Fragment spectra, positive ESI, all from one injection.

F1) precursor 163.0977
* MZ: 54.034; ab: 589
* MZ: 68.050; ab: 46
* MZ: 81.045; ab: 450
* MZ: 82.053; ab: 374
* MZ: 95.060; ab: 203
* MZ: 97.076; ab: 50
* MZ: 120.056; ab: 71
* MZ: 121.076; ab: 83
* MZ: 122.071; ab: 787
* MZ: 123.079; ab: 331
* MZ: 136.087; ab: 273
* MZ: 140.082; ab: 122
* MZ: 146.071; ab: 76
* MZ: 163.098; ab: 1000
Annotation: Ion formula C8H11N4+; adduct and structure open. Confidence 1.00. Eluted at 4.8 min.
Peak formulas, by exact mass: 163.098 precursor | 146.071 C8H8N3+ (NH3 lost) | 136.087 C7H10N3+ (HCN lost) | 123.079 C6H9N3+• | 122.071 C6H8N3+ (C2H3N lost) | 121.076 C7H9N2+ (CH2N2 lost) | 120.056 C6H6N3+ (C2H5N lost) | 97.076 C5H9N2+ (C3H2N2 lost) | 95.060 C5H7N2+ (C3H4N2 lost) | 81.045 C4H5N2+ (C4H6N2 lost) | 68.050 C4H6N+ (C4H5N3 lost) | 54.034 C3H4N+

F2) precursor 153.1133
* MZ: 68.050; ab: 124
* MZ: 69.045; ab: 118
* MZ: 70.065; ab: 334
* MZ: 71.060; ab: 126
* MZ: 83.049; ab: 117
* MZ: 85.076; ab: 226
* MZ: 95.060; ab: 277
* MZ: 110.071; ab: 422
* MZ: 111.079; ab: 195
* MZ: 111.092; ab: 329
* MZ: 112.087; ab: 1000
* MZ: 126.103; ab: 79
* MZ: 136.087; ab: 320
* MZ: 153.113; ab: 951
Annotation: Ion formula C7H13N4+; adduct and structure open. Confidence 1.00. Eluted at 4.8 min.
Peak formulas, by exact mass: 153.113 precursor | 136.087 C7H10N3+ (NH3 lost) | 126.103 C6H12N3+ (HCN lost) | 112.087 C5H10N3+ (C2H3N lost) | 111.092 C6H11N2+ (CH2N2 lost) | 110.071 C5H8N3+ (C2H5N lost) | 95.060 C5H7N2+ (C2H6N2 lost) | 85.076 C4H9N2+ (C3H4N2 lost) | 71.060 C3H7N2+ (C4H6N2 lost) | 70.065 C4H8N+ (C3H5N3 lost) | 69.045 C3H5N2+ (C4H8N2 lost) | 68.050 C4H6N+ (C3H7N3 lost)

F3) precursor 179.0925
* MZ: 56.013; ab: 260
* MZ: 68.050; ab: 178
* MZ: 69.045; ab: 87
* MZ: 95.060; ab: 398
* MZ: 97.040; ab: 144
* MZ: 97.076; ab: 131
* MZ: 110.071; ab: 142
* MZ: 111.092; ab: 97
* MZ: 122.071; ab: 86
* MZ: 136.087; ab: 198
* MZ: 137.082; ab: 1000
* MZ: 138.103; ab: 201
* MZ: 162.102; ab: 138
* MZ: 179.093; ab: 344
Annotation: Ion formula C8H11N4O+; adduct and structure open. Confidence 0.98. Eluted at 4.8 min.
Peak formulas, by exact mass: 179.093 precursor | 137.082 C6H9N4+ (C2H2O lost) | 136.087 C7H10N3+ (HNCO lost) | 122.071 C6H8N3+ (C2H3NO lost) | 111.092 C6H11N2+ (C2N2O lost) | 110.071 C5H8N3+ (C3H3NO lost) | 97.076 C5H9N2+ (C3H2N2O lost) | 97.040 C4H5N2O+ (C4H6N2 lost) | 95.060 C5H7N2+ (C3H4N2O lost) | 69.045 C3H5N2+ | 68.050 C4H6N+ | 56.013 C2H2NO+

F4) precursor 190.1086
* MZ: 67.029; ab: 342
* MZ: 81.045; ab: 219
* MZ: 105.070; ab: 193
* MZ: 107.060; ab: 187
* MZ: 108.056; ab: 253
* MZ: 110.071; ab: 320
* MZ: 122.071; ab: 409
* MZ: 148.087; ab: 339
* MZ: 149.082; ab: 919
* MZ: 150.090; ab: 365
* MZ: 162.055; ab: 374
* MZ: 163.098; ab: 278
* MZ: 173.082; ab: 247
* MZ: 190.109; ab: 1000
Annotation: Ion formula C9H12N5+; adduct and structure open. Confidence 0.99. Eluted at 4.8 min.
Peak formulas, by exact mass: 190.109 precursor | 173.082 C9H9N4+ (NH3 lost) | 163.098 C8H11N4+ (HCN lost) | 150.090 C7H10N4+• | 149.082 C7H9N4+ (C2H3N lost) | 148.087 C8H10N3+ (CH2N2 lost) | 122.071 C6H8N3+ (C3H4N2 lost) | 110.071 C5H8N3+ (C4H4N2 lost) | 108.056 C5H6N3+ (C4H6N2 lost) | 107.060 C6H7N2+ (C3H5N3 lost) | 81.045 C4H5N2+ | 67.029 C3H3N2+

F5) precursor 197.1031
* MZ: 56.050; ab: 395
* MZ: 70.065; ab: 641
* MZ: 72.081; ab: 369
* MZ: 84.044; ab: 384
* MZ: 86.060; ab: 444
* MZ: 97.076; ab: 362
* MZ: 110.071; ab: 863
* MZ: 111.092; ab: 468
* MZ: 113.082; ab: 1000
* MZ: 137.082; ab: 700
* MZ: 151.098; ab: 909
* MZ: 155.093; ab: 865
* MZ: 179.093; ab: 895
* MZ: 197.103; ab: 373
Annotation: Tentative composition C8H13N4O2+. Confidence 0.77. Eluted at 4.8 min.
Peak formulas, by exact mass: 197.103 precursor | 179.093 C8H11N4O+ (H2O lost) | 155.093 C6H11N4O+ (C2H2O lost) | 151.098 C7H11N4+ (CH2O2 lost) | 137.082 C6H9N4+ (C2H4O2 lost) | 113.082 C4H9N4+ (C4H4O2 lost) | 111.092 C6H11N2+ (C2H2N2O2 lost) | 110.071 C5H8N3+ (C3H5NO2 lost) | 97.076 C5H9N2+ | 86.060 C4H8NO+ | 84.044 C4H6NO+ | 72.081 C4H10N+ | 70.065 C4H8N+ | 56.050 C3H6N+

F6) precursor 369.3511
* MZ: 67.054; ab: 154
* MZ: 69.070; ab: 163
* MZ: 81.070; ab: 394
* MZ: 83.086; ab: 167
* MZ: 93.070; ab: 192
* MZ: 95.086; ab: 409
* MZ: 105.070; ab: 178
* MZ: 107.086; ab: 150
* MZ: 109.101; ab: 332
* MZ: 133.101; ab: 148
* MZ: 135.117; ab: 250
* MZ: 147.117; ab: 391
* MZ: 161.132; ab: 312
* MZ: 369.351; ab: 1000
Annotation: Ion formula C27H45+; adduct and structure open. Confidence 1.00. Eluted at 4.8 min.
Peak formulas, by exact mass: 369.351 precursor | 161.132 C12H17+ | 147.117 C11H15+ | 135.117 C10H15+ | 133.101 C10H13+ | 109.101 C8H13+ | 107.086 C8H11+ | 105.070 C8H9+ | 95.086 C7H11+ | 93.070 C7H9+ | 83.086 C6H11+ | 81.070 C6H9+ | 69.070 C5H9+ | 67.054 C5H7+

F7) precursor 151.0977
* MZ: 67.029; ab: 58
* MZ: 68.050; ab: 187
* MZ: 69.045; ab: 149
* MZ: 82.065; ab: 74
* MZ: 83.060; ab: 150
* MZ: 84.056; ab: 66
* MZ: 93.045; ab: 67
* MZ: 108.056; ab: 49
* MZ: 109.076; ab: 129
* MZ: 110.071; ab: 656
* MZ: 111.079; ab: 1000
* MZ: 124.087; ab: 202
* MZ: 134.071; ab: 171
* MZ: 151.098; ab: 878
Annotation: Ion formula C7H11N4+; adduct and structure open. Confidence 0.99. Eluted at 4.8 min.
Peak formulas, by exact mass: 151.098 precursor | 134.071 C7H8N3+ (NH3 lost) | 124.087 C6H10N3+ (HCN lost) | 110.071 C5H8N3+ (C2H3N lost) | 109.076 C6H9N2+ (CH2N2 lost) | 108.056 C5H6N3+ (C2H5N lost) | 93.045 C5H5N2+ (C2H6N2 lost) | 84.056 C3H6N3+ (C4H5N lost) | 83.060 C4H7N2+ (C3H4N2 lost) | 82.065 C5H8N+ (C2H3N3 lost) | 69.045 C3H5N2+ (C4H6N2 lost) | 68.050 C4H6N+ (C3H5N3 lost) | 67.029 C3H3N2+ (C4H8N2 lost)

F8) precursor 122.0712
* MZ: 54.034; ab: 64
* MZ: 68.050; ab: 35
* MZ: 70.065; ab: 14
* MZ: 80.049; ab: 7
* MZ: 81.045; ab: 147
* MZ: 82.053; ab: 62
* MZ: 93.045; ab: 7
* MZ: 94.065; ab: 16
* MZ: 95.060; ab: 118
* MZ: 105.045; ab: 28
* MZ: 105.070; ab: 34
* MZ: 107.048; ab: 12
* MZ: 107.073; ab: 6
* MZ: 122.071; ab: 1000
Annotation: Ion formula C6H8N3+; adduct and structure open. Confidence 1.00. Eluted at 4.9 min.
Peak formulas, by exact mass: 122.071 precursor | 105.045 C6H5N2+ (NH3 lost) | 95.060 C5H7N2+ (HCN lost) | 93.045 C5H5N2+ (CH3N lost) | 81.045 C4H5N2+ (C2H3N lost) | 80.049 C5H6N+ (CH2N2 lost) | 68.050 C4H6N+ (C2H2N2 lost) | 54.034 C3H4N+ (C3H4N2 lost)

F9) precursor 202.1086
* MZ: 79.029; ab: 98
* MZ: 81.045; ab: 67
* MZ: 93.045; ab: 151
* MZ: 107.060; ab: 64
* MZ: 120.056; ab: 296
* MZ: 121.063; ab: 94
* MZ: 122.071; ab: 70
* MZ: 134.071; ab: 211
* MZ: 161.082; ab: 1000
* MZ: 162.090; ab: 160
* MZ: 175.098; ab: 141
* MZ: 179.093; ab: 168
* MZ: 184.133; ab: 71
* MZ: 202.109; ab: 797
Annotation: Ion formula C10H12N5+; adduct and structure open. Confidence 0.99. Eluted at 4.9 min.
Peak formulas, by exact mass: 202.109 precursor | 175.098 C9H11N4+ (HCN lost) | 162.090 C8H10N4+• | 161.082 C8H9N4+ (C2H3N lost) | 134.071 C7H8N3+ (C3H4N2 lost) | 122.071 C6H8N3+ (C4H4N2 lost) | 120.056 C6H6N3+ (C4H6N2 lost) | 107.060 C6H7N2+ (C4H5N3 lost) | 93.045 C5H5N2+ | 81.045 C4H5N2+ | 79.029 C4H3N2+

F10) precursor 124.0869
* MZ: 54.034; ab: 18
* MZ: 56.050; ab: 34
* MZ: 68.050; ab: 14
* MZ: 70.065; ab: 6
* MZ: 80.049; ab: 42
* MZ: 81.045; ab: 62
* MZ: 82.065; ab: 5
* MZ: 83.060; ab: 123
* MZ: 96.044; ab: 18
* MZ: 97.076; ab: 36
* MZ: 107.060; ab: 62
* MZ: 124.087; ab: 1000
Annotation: Ion formula C6H10N3+; adduct and structure open. Confidence 1.00. Eluted at 4.9 min.
Peak formulas, by exact mass: 124.087 precursor | 107.060 C6H7N2+ (NH3 lost) | 97.076 C5H9N2+ (HCN lost) | 83.060 C4H7N2+ (C2H3N lost) | 82.065 C5H8N+ (CH2N2 lost) | 81.045 C4H5N2+ (C2H5N lost) | 80.049 C5H6N+ (CH4N2 lost) | 70.065 C4H8N+ (C2H2N2 lost) | 68.050 C4H6N+ (C2H4N2 lost) | 56.050 C3H6N+ (C3H4N2 lost) | 54.034 C3H4N+ (C3H6N2 lost)

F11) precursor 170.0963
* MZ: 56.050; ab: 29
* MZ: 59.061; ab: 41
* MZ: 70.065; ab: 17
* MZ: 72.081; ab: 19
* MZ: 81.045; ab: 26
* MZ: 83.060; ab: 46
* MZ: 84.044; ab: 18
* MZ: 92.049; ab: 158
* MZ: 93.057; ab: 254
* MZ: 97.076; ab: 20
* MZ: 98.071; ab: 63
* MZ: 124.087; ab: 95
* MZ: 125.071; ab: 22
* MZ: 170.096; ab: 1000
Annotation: Ion formula C12H12N+; adduct and structure open. Confidence 1.00. Eluted at 4.9 min.
Peak formulas, by exact mass: 170.096 precursor | 93.057 C6H7N+• | 92.049 C6H6N+ (C6H6 lost) | 70.065 C4H8N+ | 56.050 C3H6N+

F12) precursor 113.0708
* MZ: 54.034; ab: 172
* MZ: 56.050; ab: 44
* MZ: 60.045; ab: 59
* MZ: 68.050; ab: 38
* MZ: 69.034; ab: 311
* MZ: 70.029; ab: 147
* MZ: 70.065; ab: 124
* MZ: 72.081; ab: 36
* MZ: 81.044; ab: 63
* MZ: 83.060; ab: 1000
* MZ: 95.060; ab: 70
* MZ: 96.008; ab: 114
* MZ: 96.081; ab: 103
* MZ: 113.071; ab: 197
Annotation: Likely formula C5H8N2O ([M+H]+, ion C5H9N2O+). Confidence 0.73. Eluted at 4.9 min.
Candidates for C5H8N2O [M+H]+, with the chance of each: 2H-pyrimidin-1-ylmethanol, OCN1C=CC=NC1 (0.13) | none of these (0.87)
Peak formulas, by exact mass: 113.071 precursor | 95.060 C5H7N2+ (H2O lost) | 83.060 C4H7N2+ (CH2O lost) | 81.044 C4H5N2+ (CH4O lost) | 70.065 C4H8N+ (HNCO lost) | 70.029 C3H4NO+ (C2H5N lost) | 69.034 C4H5O+ (CH4N2 lost) | 60.045 C2H6NO+ (C3H3N lost) | 56.050 C3H6N+ (C2H3NO lost) | 54.034 C3H4N+ (C2H5NO lost)

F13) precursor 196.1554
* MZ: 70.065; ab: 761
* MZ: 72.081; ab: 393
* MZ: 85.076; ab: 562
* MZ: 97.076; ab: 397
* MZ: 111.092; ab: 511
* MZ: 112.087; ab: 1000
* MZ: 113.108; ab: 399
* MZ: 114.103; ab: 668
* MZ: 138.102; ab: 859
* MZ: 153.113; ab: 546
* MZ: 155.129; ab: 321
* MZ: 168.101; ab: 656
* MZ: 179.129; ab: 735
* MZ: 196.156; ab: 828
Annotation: Ion formula C9H18N5+; adduct and structure open. Confidence 0.98. Eluted at 4.9 min.
Peak formulas, by exact mass: 196.156 precursor | 179.129 C9H15N4+ (NH3 lost) | 155.129 C7H15N4+ (C2H3N lost) | 153.113 C7H13N4+ (C2H5N lost) | 138.102 C7H12N3+ (C2H6N2 lost) | 114.103 C5H12N3+ (C4H6N2 lost) | 113.108 C6H13N2+ (C3H5N3 lost) | 112.087 C5H10N3+ (C4H8N2 lost) | 111.092 C6H11N2+ (C3H7N3 lost) | 97.076 C5H9N2+ (C4H9N3 lost) | 85.076 C4H9N2+ | 72.081 C4H10N+ | 70.065 C4H8N+

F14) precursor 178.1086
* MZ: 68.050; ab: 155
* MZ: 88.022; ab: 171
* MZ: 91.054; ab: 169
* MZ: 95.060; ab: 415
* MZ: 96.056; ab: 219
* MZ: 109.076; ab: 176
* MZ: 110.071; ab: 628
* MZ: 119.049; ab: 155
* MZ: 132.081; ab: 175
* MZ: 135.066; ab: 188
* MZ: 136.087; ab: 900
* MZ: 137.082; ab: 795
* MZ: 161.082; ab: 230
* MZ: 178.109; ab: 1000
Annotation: Ion formula C8H12N5+; adduct and structure open. Confidence 1.00. Eluted at 4.9 min.
Peak formulas, by exact mass: 178.109 precursor | 161.082 C8H9N4+ (NH3 lost) | 137.082 C6H9N4+ (C2H3N lost) | 136.087 C7H10N3+ (CH2N2 lost) | 135.066 C6H7N4+ (C2H5N lost) | 110.071 C5H8N3+ (C3H4N2 lost) | 109.076 C6H9N2+ (C2H3N3 lost) | 96.056 C4H6N3+ (C4H6N2 lost) | 95.060 C5H7N2+ (C3H5N3 lost) | 68.050 C4H6N+

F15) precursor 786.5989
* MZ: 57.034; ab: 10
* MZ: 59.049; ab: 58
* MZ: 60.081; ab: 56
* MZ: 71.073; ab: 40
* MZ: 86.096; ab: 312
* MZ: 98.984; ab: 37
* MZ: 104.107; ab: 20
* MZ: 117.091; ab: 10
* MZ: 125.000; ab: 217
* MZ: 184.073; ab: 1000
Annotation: PC 36:2, C44H84NO8P, [M+H]+; phosphatidylcholine by its class-specific fragments. Only the total of carbons and double bonds is known. Eluted at 4.9 min.
Peak formulas, by exact mass: 184.073 C5H15NO4P+ | 125.000 C2H6O4P+ | 86.096 C5H12N+ | 60.081 C3H10N+ | 59.049 C3H7O+

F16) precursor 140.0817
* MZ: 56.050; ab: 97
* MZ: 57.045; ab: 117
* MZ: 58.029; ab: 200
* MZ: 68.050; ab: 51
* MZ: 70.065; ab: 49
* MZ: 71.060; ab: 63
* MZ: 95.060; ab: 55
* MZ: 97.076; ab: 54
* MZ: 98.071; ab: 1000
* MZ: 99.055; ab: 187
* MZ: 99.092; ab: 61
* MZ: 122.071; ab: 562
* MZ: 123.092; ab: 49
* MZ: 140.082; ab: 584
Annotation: Likely formula C6H9N3O ([M+H]+, ion C6H10N3O+). Confidence 0.85. Eluted at 4.9 min.
Peak formulas, by exact mass: 140.082 precursor | 122.071 C6H8N3+ (H2O lost) | 99.055 C4H7N2O+ (C2H3N lost) | 98.071 C4H8N3+ (C2H2O lost) | 97.076 C5H9N2+ (HNCO lost) | 95.060 C5H7N2+ (CH3NO lost) | 71.060 C3H7N2+ (C3H3NO lost) | 70.065 C4H8N+ (C2H2N2O lost) | 68.050 C4H6N+ (C2H4N2O lost) | 58.029 C2H4NO+ (C4H6N2 lost) | 57.045 C2H5N2+ (C4H5NO lost) | 56.050 C3H6N+ (C3H4N2O lost)

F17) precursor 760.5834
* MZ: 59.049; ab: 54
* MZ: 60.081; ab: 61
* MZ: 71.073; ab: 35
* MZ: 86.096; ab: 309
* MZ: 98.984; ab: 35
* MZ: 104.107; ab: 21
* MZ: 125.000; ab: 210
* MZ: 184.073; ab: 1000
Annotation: [M+H]+ of PC 34:1, C42H82NO8P (rule-based lipid annotation). Eluted at 4.9 min.
Peak formulas, by exact mass: 184.073 C5H15NO4P+ | 125.000 C2H6O4P+ | 86.096 C5H12N+ | 60.081 C3H10N+ | 59.049 C3H7O+

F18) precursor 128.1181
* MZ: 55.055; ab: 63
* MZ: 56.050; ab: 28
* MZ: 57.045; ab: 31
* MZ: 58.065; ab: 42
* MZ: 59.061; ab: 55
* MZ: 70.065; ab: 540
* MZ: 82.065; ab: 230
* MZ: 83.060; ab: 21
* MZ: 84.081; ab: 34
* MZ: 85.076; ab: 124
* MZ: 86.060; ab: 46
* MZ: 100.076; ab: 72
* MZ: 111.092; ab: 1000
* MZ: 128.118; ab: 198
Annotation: Level 3: related to the [M+H]+ ion of 2-(Piperazin-1-yl)ethanamine, NCCN1CCNCC1, with -H2 (-2.0157 Da). Ion C6H14N3+, neutral C6H13N3. The link is tentative. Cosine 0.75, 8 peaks. Eluted at 5.0 min.
Peak formulas, by exact mass: 128.118 precursor | 111.092 C6H11N2+ (NH3 lost) | 85.076 C4H9N2+ (C2H5N lost) | 84.081 C5H10N+ (CH4N2 lost) | 82.065 C5H8N+ (CH6N2 lost) | 70.065 C4H8N+ (C2H6N2 lost) | 58.065 C3H8N+ (C3H6N2 lost) | 56.050 C3H6N+ (C3H8N2 lost)

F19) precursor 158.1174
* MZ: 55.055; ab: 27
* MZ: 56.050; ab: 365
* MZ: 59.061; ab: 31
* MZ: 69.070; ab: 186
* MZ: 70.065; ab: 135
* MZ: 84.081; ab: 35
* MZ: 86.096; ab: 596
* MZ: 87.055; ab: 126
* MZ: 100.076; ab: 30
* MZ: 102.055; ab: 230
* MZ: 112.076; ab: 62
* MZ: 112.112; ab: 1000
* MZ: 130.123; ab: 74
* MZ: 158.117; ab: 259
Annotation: Likely formula C8H15NO2 ([M+H]+, ion C8H16NO2+). Confidence 0.88. Eluted at 5.0 min.
Candidates for C8H15NO2 [M+H]+, with the chance of each: 2-(ethenylamino)-4-methylpentanoic acid, C=CNC(CC(C)C)C(=O)O (0.13) | 2-methyl-4-(2-methylpropyl)-1,3-oxazolidin-5-one, CC(C)CC1NC(C)OC1=O (0.04) | none of these (0.83)
Peak formulas, by exact mass: 158.117 precursor | 130.123 C7H16NO+ (CO lost) | 112.112 C7H14N+ (CH2O2 lost) | 112.076 C6H10NO+ (C2H6O lost) | 102.055 C4H8NO2+ (C4H8 lost) | 86.096 C5H12N+ (C3H4O2 lost) | 70.065 C4H8N+ (C4H8O2 lost) | 69.070 C5H9+ (C3H7NO2 lost) | 56.050 C3H6N+

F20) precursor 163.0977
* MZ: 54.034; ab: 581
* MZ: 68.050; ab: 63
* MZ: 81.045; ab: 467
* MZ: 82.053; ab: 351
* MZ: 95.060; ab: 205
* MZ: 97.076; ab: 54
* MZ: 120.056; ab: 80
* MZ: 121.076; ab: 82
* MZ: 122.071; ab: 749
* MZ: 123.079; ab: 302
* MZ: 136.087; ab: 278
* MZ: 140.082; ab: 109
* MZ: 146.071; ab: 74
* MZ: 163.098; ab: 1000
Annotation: Ion formula C8H11N4+; adduct and structure open. Confidence 1.00. Eluted at 5.0 min.
Peak formulas, by exact mass: 163.098 precursor | 146.071 C8H8N3+ (NH3 lost) | 136.087 C7H10N3+ (HCN lost) | 123.079 C6H9N3+• | 122.071 C6H8N3+ (C2H3N lost) | 121.076 C7H9N2+ (CH2N2 lost) | 120.056 C6H6N3+ (C2H5N lost) | 97.076 C5H9N2+ (C3H2N2 lost) | 95.060 C5H7N2+ (C3H4N2 lost) | 81.045 C4H5N2+ (C4H6N2 lost) | 68.050 C4H6N+ (C4H5N3 lost) | 54.034 C3H4N+

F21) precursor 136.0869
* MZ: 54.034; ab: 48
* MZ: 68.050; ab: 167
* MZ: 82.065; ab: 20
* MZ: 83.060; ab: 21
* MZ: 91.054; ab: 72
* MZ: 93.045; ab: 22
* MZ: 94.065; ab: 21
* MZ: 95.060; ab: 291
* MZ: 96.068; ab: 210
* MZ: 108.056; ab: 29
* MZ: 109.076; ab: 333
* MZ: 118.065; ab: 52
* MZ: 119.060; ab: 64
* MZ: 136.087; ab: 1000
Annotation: Ion formula C7H10N3+; adduct and structure open. Confidence 1.00. Eluted at 5.0 min.
Peak formulas, by exact mass: 136.087 precursor | 119.060 C7H7N2+ (NH3 lost) | 109.076 C6H9N2+ (HCN lost) | 108.056 C5H6N3+ (C2H4 lost) | 95.060 C5H7N2+ (C2H3N lost) | 94.065 C6H8N+ (CH2N2 lost) | 93.045 C5H5N2+ (C2H5N lost) | 83.060 C4H7N2+ (C3H3N lost) | 82.065 C5H8N+ (C2H2N2 lost) | 68.050 C4H6N+ (C3H4N2 lost) | 54.034 C3H4N+ (C4H6N2 lost)

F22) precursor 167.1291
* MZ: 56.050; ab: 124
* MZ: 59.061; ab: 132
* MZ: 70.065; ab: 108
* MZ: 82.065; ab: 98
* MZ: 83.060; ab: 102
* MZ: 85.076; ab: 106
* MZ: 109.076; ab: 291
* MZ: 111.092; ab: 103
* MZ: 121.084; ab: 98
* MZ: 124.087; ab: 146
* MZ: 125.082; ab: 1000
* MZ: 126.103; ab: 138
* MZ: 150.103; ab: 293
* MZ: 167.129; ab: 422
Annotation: Ion formula C8H15N4+; adduct and structure open. Confidence 1.00. Eluted at 5.0 min.
Peak formulas, by exact mass: 167.129 precursor | 150.103 C8H12N3+ (NH3 lost) | 126.103 C6H12N3+ (C2H3N lost) | 125.082 C5H9N4+ (C3H6 lost) | 124.087 C6H10N3+ (C2H5N lost) | 111.092 C6H11N2+ (C2H4N2 lost) | 109.076 C6H9N2+ (C2H6N2 lost) | 85.076 C4H9N2+ (C4H6N2 lost) | 83.060 C4H7N2+ (C4H8N2 lost) | 82.065 C5H8N+ (C3H7N3 lost) | 70.065 C4H8N+ (C4H7N3 lost) | 59.061 C2H7N2+ | 56.050 C3H6N+

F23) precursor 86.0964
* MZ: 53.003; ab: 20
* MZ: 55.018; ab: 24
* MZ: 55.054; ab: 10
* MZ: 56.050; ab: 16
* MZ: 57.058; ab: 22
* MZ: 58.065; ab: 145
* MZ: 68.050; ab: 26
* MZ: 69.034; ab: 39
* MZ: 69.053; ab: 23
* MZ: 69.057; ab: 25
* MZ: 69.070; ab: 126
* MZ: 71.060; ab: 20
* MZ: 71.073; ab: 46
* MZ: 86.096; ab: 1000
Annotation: Ion formula C5H12N+; adduct and structure open. Class: Organonitrogen compounds. Confidence 1.00. Eluted at 5.0 min.
Peak formulas, by exact mass: 86.096 precursor | 69.070 C5H9+ (NH3 lost) | 58.065 C3H8N+ (C2H4 lost) | 56.050 C3H6N+ (C2H6 lost) | 55.054 C4H7+ (CH5N lost)

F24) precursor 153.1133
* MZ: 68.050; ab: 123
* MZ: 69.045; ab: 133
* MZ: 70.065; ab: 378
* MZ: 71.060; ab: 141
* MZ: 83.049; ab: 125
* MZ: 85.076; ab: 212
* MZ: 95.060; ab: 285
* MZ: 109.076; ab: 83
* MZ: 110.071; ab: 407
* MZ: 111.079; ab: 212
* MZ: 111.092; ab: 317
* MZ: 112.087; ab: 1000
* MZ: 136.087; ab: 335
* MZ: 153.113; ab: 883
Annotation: Ion formula C7H13N4+; adduct and structure open. Confidence 0.94. Eluted at 5.0 min.
Peak formulas, by exact mass: 153.113 precursor | 136.087 C7H10N3+ (NH3 lost) | 112.087 C5H10N3+ (C2H3N lost) | 111.092 C6H11N2+ (CH2N2 lost) | 110.071 C5H8N3+ (C2H5N lost) | 109.076 C6H9N2+ (CH4N2 lost) | 95.060 C5H7N2+ (C2H6N2 lost) | 85.076 C4H9N2+ (C3H4N2 lost) | 71.060 C3H7N2+ (C4H6N2 lost) | 70.065 C4H8N+ (C3H5N3 lost) | 69.045 C3H5N2+ (C4H8N2 lost) | 68.050 C4H6N+ (C3H7N3 lost)

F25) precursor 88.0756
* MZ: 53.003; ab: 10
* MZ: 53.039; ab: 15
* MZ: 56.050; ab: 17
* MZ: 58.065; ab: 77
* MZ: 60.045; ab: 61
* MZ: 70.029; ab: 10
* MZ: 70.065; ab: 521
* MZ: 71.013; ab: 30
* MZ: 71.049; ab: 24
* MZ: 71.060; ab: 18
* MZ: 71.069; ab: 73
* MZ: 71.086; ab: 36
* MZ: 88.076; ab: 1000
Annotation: Likely formula C4H9NO ([M+H]+, ion C4H10NO+). Confidence 0.98. Eluted at 5.0 min.
Candidates for C4H9NO [M+H]+, with the chance of each: 2-(1-Aziridinyl)ethanol, OCCN1CC1 (0.09) | pyrrolidin-3-ol, OC1CCNC1 (0.04) | none of these (0.87)
Peak formulas, by exact mass: 88.076 precursor | 71.049 C4H7O+ (NH3 lost) | 70.065 C4H8N+ (H2O lost) | 60.045 C2H6NO+ (C2H4 lost) | 58.065 C3H8N+ (CH2O lost)

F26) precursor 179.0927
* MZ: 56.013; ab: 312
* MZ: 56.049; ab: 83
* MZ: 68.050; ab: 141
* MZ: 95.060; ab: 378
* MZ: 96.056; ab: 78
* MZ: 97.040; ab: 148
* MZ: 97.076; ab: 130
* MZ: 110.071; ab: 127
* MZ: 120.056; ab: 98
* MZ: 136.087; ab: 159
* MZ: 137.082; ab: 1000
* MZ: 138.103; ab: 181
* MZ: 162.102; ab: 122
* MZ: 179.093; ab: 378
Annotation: Ion formula C8H11N4O+; adduct and structure open. Confidence 0.98. Eluted at 5.0 min.
Peak formulas, by exact mass: 179.093 precursor | 137.082 C6H9N4+ (C2H2O lost) | 136.087 C7H10N3+ (HNCO lost) | 120.056 C6H6N3+ (C2H5NO lost) | 110.071 C5H8N3+ (C3H3NO lost) | 97.076 C5H9N2+ (C3H2N2O lost) | 97.040 C4H5N2O+ (C4H6N2 lost) | 96.056 C4H6N3+ (C4H5NO lost) | 95.060 C5H7N2+ (C3H4N2O lost) | 68.050 C4H6N+ | 56.049 C3H6N+ | 56.013 C2H2NO+

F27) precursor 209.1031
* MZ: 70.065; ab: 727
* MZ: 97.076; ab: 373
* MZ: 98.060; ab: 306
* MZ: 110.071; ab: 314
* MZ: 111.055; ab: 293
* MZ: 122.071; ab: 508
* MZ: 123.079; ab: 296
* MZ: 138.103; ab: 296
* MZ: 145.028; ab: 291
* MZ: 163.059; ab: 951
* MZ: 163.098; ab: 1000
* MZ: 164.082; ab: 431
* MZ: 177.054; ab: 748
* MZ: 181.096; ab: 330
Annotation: Ion formula C9H13N4O2+; adduct and structure open. Confidence 0.99. Eluted at 5.0 min.
Candidates for C9H14N4O3 [M+H-H2O]+, with the chance of each: Carnosine, NCCC(=O)NC(Cc1cnc[nH]1)C(=O)O (0.22) | none of these (0.78)
Peak formulas, by exact mass: 164.082 C8H10N3O+ (CH3NO lost) | 163.098 C8H11N4+ (CH2O2 lost) | 138.103 C7H12N3+ (C2HNO2 lost) | 123.079 C6H9N3+• | 122.071 C6H8N3+ (C3H5NO2 lost) | 111.055 C5H7N2O+ (C4H6N2O lost) | 110.071 C5H8N3+ (C4H5NO2 lost) | 98.060 C5H8NO+ | 97.076 C5H9N2+ | 70.065 C4H8N+

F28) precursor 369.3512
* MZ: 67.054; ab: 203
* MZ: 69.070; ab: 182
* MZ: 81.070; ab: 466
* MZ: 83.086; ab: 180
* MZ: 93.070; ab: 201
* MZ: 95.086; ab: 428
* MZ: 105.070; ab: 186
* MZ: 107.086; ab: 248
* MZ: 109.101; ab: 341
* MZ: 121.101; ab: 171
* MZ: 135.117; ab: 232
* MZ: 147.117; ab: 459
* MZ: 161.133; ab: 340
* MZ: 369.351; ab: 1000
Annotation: Ion formula C27H45+; adduct and structure open. Class: Steroids and steroid derivatives. Confidence 1.00. Eluted at 5.0 min.
Peak formulas, by exact mass: 369.351 precursor | 161.133 C12H17+ | 147.117 C11H15+ | 135.117 C10H15+ | 121.101 C9H13+ | 109.101 C8H13+ | 107.086 C8H11+ | 105.070 C8H9+ | 95.086 C7H11+ | 93.070 C7H9+ | 83.086 C6H11+ | 81.070 C6H9+ | 69.070 C5H9+ | 67.054 C5H7+

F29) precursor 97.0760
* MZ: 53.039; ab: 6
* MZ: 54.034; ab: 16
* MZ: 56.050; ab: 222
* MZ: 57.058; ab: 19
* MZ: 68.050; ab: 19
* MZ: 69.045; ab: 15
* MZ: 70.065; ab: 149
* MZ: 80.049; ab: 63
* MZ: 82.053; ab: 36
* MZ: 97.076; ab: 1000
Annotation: Ion formula C5H9N2+; adduct and structure open. Confidence 1.00. Eluted at 5.0 min.
Peak formulas, by exact mass: 97.076 precursor | 80.049 C5H6N+ (NH3 lost) | 70.065 C4H8N+ (HCN lost) | 69.045 C3H5N2+ (C2H4 lost) | 68.050 C4H6N+ (CH3N lost) | 56.050 C3H6N+ (C2H3N lost) | 54.034 C3H4N+ (C2H5N lost)

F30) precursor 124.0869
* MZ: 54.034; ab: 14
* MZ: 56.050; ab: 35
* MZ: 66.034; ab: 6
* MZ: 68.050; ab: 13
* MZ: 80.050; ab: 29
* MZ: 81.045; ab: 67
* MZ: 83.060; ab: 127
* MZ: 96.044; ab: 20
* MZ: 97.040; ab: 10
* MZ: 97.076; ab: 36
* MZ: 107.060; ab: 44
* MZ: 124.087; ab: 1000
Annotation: Ion formula C6H10N3+; adduct and structure open. Confidence 1.00. Eluted at 5.1 min.
Peak formulas, by exact mass: 124.087 precursor | 107.060 C6H7N2+ (NH3 lost) | 97.076 C5H9N2+ (HCN lost) | 83.060 C4H7N2+ (C2H3N lost) | 81.045 C4H5N2+ (C2H5N lost) | 80.050 C5H6N+ (CH4N2 lost) | 68.050 C4H6N+ (C2H4N2 lost) | 66.034 C4H4N+ (C2H6N2 lost) | 56.050 C3H6N+ (C3H4N2 lost) | 54.034 C3H4N+ (C3H6N2 lost)

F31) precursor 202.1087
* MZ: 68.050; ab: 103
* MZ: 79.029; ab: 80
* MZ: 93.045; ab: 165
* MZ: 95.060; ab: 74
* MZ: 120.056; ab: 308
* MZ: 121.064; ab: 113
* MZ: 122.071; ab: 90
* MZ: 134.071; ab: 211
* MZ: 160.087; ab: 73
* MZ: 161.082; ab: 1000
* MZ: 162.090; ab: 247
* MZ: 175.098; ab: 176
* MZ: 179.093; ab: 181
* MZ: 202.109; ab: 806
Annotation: Ion formula C10H12N5+; adduct and structure open. Confidence 0.99. Eluted at 5.1 min.
Peak formulas, by exact mass: 202.109 precursor | 175.098 C9H11N4+ (HCN lost) | 162.090 C8H10N4+• | 161.082 C8H9N4+ (C2H3N lost) | 160.087 C9H10N3+ (CH2N2 lost) | 134.071 C7H8N3+ (C3H4N2 lost) | 122.071 C6H8N3+ (C4H4N2 lost) | 121.064 C6H7N3+• | 120.056 C6H6N3+ (C4H6N2 lost) | 95.060 C5H7N2+ | 93.045 C5H5N2+ | 79.029 C4H3N2+ | 68.050 C4H6N+

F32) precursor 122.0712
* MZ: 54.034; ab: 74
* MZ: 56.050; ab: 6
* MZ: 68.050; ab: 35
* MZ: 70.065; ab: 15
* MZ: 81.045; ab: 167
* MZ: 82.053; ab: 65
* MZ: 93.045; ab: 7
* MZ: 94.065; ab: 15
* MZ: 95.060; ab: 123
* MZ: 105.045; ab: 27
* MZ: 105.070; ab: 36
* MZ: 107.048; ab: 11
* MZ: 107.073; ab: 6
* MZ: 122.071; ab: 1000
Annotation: Ion formula C6H8N3+; adduct and structure open. Confidence 1.00. Eluted at 5.1 min.
Peak formulas, by exact mass: 122.071 precursor | 105.045 C6H5N2+ (NH3 lost) | 95.060 C5H7N2+ (HCN lost) | 93.045 C5H5N2+ (CH3N lost) | 81.045 C4H5N2+ (C2H3N lost) | 68.050 C4H6N+ (C2H2N2 lost) | 54.034 C3H4N+ (C3H4N2 lost)

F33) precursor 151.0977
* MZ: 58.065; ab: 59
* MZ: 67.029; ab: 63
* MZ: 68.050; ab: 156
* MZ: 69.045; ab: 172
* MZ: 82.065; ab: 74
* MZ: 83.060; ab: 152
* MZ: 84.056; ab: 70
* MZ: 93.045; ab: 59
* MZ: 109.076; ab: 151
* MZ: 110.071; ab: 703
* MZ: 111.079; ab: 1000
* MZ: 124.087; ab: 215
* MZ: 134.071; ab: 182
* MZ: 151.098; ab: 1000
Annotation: Ion formula C7H11N4+; adduct and structure open. Confidence 0.99. Eluted at 5.1 min.
Peak formulas, by exact mass: 151.098 precursor | 134.071 C7H8N3+ (NH3 lost) | 124.087 C6H10N3+ (HCN lost) | 110.071 C5H8N3+ (C2H3N lost) | 109.076 C6H9N2+ (CH2N2 lost) | 93.045 C5H5N2+ (C2H6N2 lost) | 84.056 C3H6N3+ (C4H5N lost) | 83.060 C4H7N2+ (C3H4N2 lost) | 82.065 C5H8N+ (C2H3N3 lost) | 69.045 C3H5N2+ (C4H6N2 lost) | 68.050 C4H6N+ (C3H5N3 lost) | 67.029 C3H3N2+ (C4H8N2 lost) | 58.065 C3H8N+ (C4H3N3 lost)

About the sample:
Organism or sample type: Mus musculus
MS platform: Q Exactive
Method: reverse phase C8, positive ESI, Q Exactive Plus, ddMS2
Treatment: uninfected control
Material: colon contents
Time: 12 days post infection
Study: Mice GIMap Large-Intestine Positive
